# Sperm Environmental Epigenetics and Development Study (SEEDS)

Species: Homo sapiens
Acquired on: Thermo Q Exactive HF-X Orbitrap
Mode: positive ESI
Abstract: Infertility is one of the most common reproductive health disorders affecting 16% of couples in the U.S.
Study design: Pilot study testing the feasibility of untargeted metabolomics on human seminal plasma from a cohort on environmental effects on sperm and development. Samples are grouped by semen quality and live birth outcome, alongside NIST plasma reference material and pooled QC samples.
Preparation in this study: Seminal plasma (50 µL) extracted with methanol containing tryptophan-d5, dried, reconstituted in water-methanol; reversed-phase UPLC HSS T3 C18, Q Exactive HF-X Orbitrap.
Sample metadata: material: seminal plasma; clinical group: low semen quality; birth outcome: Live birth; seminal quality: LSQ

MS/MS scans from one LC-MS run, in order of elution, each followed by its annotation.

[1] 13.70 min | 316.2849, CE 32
strong (>30%): 88.076 [C4H10NO+] 106.086 [C4H12NO2+] 298.310
medium (5-30%): 57.070 [C4H9+] 70.065 [C4H8N+] 71.086 [C5H11+] 79.074 79.085 85.101 [C6H13+] 102.092 [C5H12NO+]
-> Composition C18H38NO3+; not identified further. (p = 1.00).
Ranked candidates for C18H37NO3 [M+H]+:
0.25 N,N-bis(2-hydroxyethyl)tetradecanamide, CCCCCCCCCCCCCC(=O)N(CCO)CCO
0.75 other

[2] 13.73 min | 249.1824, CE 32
strong (>30%): 189.163 [C14H21+ loss of C2H4O2] 220.906 249.184 [C16H25O2+ precursor]
medium (5-30%): 58.961 79.054 [C6H7+] 91.055 [C7H7+] 93.070 [C7H9+] 95.085 [C7H11+] 105.070 [C8H9+] 119.086 [C9H11+] 121.101 [C9H13+] 133.102 [C10H13+] 147.081 [C10H11O+] 147.117 [C11H15+] 152.948 156.890 161.096 [C11H13O+ loss of C5H12O] 165.091 [C10H13O2+ loss of C6H12] 170.958 174.900 175.113 [C12H15O+ loss of C4H10O] 179.105 188.968 202.895 202.983 213.163 [C16H21+ loss of 2 H2O] 220.994 231.175 [C16H23O+ loss of H2O]
-> Composition C16H25O2+; not identified further. (p = 0.91)

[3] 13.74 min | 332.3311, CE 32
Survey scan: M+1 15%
strong (>30%): 332.331 [C23H42N+ precursor]
medium (5-30%): 58.065 [C3H8N+] 91.054 [C7H7+] 240.269 [C16H34N+ loss of C7H8]
weak (<5%): 80.949 83.077 83.087 84.960 98.985 119.085 218.867 241.023 270.278
-> Composition C23H42N+; not identified further. Likely class: Benzene and substituted derivatives. (p = 1.00)

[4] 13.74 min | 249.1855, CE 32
strong (>30%): 119.086 [C9H11+] 189.164 [C14H21+ loss of C2H4O2] 249.185 [C16H25O2+ precursor]
medium (5-30%): 58.961 90.987 91.054 [C7H7+] 93.070 [C7H9+] 105.070 [C8H9+] 107.086 [C8H11+] 133.101 [C10H13+] 135.117 [C10H15+] 147.080 [C10H11O+] 147.118 [C11H15+] 156.891 161.096 [C11H13O+ loss of C5H12O] 165.092 [C10H13O2+ loss of C6H12] 170.958 174.901 175.112 [C12H15O+ loss of C4H10O] 179.108 [C11H15O2+ loss of C5H10] 188.968 193.122 [C12H17O2+ loss of C4H8] 202.895 202.984 213.165 [C16H21+ loss of 2 H2O] 220.906 220.994 231.175 [C16H23O+ loss of H2O]
-> Composition C16H25O2+; not identified further. (p = 1.00)

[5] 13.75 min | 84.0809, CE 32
strong (>30%): 84.081 [C5H10N+ precursor]
medium (5-30%): 56.050 [C3H6N+ loss of C2H4] 56.965 71.952
weak (<5%): 53.003 55.055 [C4H7+ loss of CH3N] 57.053 67.054 [C5H7+ loss of NH3] 69.058 82.065
-> Composition C5H10N+; not identified further. May be an in-source fragment. (p = 1.00)

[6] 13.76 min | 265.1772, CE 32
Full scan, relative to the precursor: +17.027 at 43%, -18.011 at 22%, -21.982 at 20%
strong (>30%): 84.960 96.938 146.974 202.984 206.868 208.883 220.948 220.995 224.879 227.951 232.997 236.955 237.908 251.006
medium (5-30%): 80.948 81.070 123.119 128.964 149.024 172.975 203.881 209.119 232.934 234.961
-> Unknown.

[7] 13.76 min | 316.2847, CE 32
strong (>30%): 57.070 [C4H9+] 88.076 [C4H10NO+] 106.086 [C4H12NO2+] 134.081 [C5H12NO3+] 298.312
medium (5-30%): 70.065 [C4H8N+] 71.086 [C5H11+] 74.060 [C3H8NO+] 79.074 85.101 [C6H13+] 102.091 [C5H12NO+] 256.264 [C16H34NO+ loss of C2H4O2]
-> Composition C18H38NO3+; not identified further. (p = 1.00).
Ranked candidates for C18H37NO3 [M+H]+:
0.25 N,N-bis(2-hydroxyethyl)tetradecanamide, CCCCCCCCCCCCCC(=O)N(CCO)CCO
0.75 other

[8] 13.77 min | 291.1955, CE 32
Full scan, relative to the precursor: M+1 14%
strong (>30%): 249.185 [C16H25O2+ loss of C2H2O] 291.197 [C18H27O3+ precursor]
weak (<5%): 233.154 [C15H21O2+ loss of C3H6O]
-> Composition C18H27O3+; not identified further. (p = 1.00)

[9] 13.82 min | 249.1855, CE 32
strong (>30%): 119.086 [C9H11+] 189.163 [C14H21+ loss of C2H4O2] 249.185 [C16H25O2+ precursor]
medium (5-30%): 79.054 [C6H7+] 81.070 [C6H9+] 91.054 [C7H7+] 93.070 [C7H9+] 105.070 [C8H9+] 107.086 [C8H11+] 121.101 [C9H13+] 133.101 [C10H13+] 135.081 [C9H11O+] 135.117 [C10H15+] 147.081 [C10H11O+] 147.117 [C11H15+] 156.890 161.096 [C11H13O+ loss of C5H12O] 165.091 [C10H13O2+ loss of C6H12] 174.900 175.112 [C12H15O+ loss of C4H10O] 179.107 [C11H15O2+ loss of C5H10] 188.968 193.123 [C12H17O2+ loss of C4H8] 202.896 202.982 213.162 220.906 231.174 [C16H23O+ loss of H2O]
-> Composition C16H25O2+; not identified further. (p = 1.00)

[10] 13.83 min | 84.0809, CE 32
strong (>30%): 84.081 [C5H10N+ precursor]
medium (5-30%): 56.050 [C3H6N+ loss of C2H4] 56.965 71.952
weak (<5%): 53.003 55.055 [C4H7+ loss of CH3N] 57.070 67.055 [C5H7+ loss of NH3] 69.057 82.066
-> Composition C5H10N+; not identified further. (p = 1.00).
Ranked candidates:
0.18 Prolinol, OCC1CCCN1 as [M+H-H2O]+
0.10 piperidin-3-ol, OC1CCCNC1 as [M+H-H2O]+
0.05 Tetrahydropyridine, C1=CNCCC1 as [M+H]+
0.67 other

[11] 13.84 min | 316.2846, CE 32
strong (>30%): 88.076 [C4H10NO+] 106.086 [C4H12NO2+] 134.081 [C5H12NO3+]
medium (5-30%): 57.070 [C4H9+] 70.065 [C4H8N+] 71.086 [C5H11+] 74.060 [C3H8NO+] 79.074 84.959 85.101 [C6H13+] 102.092 [C5H12NO+] 256.262 298.311
-> Composition C18H38NO3+; not identified further. (p = 1.00).
Ranked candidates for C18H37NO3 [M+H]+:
0.25 N,N-bis(2-hydroxyethyl)tetradecanamide, CCCCCCCCCCCCCC(=O)N(CCO)CCO
0.75 other

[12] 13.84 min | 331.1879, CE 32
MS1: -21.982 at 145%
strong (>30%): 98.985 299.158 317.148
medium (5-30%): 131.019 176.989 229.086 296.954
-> No confident match or formula.
